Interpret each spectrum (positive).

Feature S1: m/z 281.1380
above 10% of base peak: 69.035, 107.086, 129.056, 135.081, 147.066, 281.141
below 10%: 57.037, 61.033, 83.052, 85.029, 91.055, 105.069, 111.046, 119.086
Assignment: The ion is C15H21O5+. Confidence 1.00. RT = 0.7 min.
Annotated peaks: 281.141 = precursor; 147.066 = C6H11O4+; 135.081 = C9H11O+; 129.056 = C6H9O3+; 119.086 = C9H11+; 111.046 = C6H7O2+; 107.086 = C8H11+; 91.055 = C7H7+; 85.029 = C4H5O2+; 69.035 = C4H5O+
Chance of each structure for C15H22O6 [M+H-H2O]+: 0.18 Cc1ccc(C2OC(CO)C(O)C(C(O)CO)O2)cc1C; 0.08 Cc1ccc(C2OCC(O)C(C(O)C(O)CO)O2)cc1C; 0.74 something else

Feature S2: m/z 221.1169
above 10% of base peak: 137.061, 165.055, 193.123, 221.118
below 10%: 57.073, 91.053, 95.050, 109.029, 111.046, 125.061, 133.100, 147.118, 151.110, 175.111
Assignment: The ion is C13H17O3+. Confidence 1.00. RT = 0.8 min.
Annotated peaks: 221.118 = precursor; 193.123 = C12H17O2+ loss of CO; 165.055 = C9H9O3+ loss of C4H8; 147.118 = C11H15+ loss of C2H2O3; 137.061 = C8H9O2+ loss of C5H8O; 133.100 = C10H13+ loss of C3H4O3; 125.061 = C7H9O2+ loss of C6H8O; 111.046 = C6H7O2+; 109.029 = C6H5O2+; 95.050 = C6H7O+; 91.053 = C7H7+

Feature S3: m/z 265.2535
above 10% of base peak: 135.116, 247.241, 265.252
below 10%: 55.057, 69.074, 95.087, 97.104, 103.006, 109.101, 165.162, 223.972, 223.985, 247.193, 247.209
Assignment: Ion formula probably C18H33O+. Possibly formed in the source. Confidence 0.90. RT = 3.2 min.
Annotated peaks: 265.252 = precursor; 247.241 = C18H31+ loss of H2O; 135.116 = C10H15+; 109.101 = C8H13+; 95.087 = C7H11+

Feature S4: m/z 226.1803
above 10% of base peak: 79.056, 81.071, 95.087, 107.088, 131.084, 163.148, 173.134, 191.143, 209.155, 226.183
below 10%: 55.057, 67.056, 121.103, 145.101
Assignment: The ion is C13H24NO2+. Confidence 0.99. RT = 3.4 min.
Annotated peaks: 226.183 = precursor; 209.155 = C13H21O2+ loss of NH3; 191.143 = C13H19O+ loss of H2O + NH3; 173.134 = C13H17+ loss of 2 H2O + NH3; 163.148 = C12H19+ loss of CH5NO2; 145.101 = C11H13+ loss of C2H11NO2; 121.103 = C9H13+; 95.087 = C7H11+; 81.071 = C6H9+; 79.056 = C6H7+

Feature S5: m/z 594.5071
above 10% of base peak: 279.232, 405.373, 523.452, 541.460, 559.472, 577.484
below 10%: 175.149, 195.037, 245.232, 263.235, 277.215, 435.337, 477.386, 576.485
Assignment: Likely formula C36H64O5 ([M+NH4]+, ion C36H68NO5+). Confidence 0.84. RT = 3.6 min.
Annotated peaks: 577.484 = C36H65O5+ loss of NH3; 559.472 = C36H63O4+ loss of H2O + NH3; 541.460 = C36H61O3+ loss of 2 H2O + NH3; 523.452 = C36H59O2+ loss of H9NO3; 405.373 = C27H49O2+; 279.232 = C18H31O2+

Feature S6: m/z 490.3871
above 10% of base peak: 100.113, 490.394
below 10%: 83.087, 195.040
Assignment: The ion is C30H52NO4+. Confidence 0.99. RT = 4.2 min.
Annotated peaks: 490.394 = precursor; 100.113 = C6H14N+

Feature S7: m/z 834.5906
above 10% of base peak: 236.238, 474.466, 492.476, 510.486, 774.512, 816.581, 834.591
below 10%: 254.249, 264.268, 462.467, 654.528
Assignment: Tentative: Hex2Cer 32:1;O2 (C44H83NO13, [M+H]+). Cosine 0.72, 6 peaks. RT = 5.3 min.
Annotated peaks: 834.591 = precursor; 816.581 = C44H82NO12+ loss of H2O; 474.466 = C32H60NO+; 264.268 = C18H34N+; 236.238 = C16H30N+

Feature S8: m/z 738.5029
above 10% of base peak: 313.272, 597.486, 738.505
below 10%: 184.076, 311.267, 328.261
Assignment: Level 3: PE 36:5 | C41H72NO8P | [M+H]+. RT = 6.1 min

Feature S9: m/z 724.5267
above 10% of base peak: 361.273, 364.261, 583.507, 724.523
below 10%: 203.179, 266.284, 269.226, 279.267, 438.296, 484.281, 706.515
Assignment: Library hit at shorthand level: PE O-36:5 | C41H74NO7P | [M+H]+. RT = 6.8 min.
Annotated peaks: 724.523 = precursor; 706.515 = C41H73NO6P+ loss of H2O; 484.281 = C25H43NO6P+; 438.296 = C21H45NO6P+; 364.261 = C18H39NO4P+; 361.273 = C23H37O3+; 279.267 = C19H35O+; 269.226 = C20H29+; 266.284 = C18H36N+; 203.179 = C15H23+

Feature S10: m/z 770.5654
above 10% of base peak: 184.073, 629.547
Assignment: The ion is C43H81NO8P+. Confidence 0.92. RT = 7.3 min.
Annotated peaks: 184.073 = C5H15NO4P+

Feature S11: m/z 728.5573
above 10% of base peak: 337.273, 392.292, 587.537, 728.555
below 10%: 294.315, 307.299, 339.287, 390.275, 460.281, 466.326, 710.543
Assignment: Lipid PE O-36:3 (C41H78NO7P, [M+H]+), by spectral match. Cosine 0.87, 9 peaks. RT = 7.4 min.
Annotated peaks: 728.555 = precursor; 392.292 = C20H43NO4P+; 337.273 = C21H37O3+; 307.299 = C21H39O+; 294.315 = C20H40N+

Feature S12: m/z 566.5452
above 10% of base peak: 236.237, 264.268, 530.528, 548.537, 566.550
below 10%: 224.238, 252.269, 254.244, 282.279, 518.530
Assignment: Cer 36:1;O2, C36H71NO3, [M+H]+; ceramide by its class-specific fragments. RT = 7.5 min.
Annotated peaks: 566.550 = precursor; 530.528 = C36H68NO+ loss of 2 H2O; 282.279 = C18H36NO+; 264.268 = C18H34N+; 236.237 = C16H30N+

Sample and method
Organism: Homo sapiens
Sample: method: positive mode QTOF; material: fasted plasma; clinical group: bipolar disorder (type I)
Title: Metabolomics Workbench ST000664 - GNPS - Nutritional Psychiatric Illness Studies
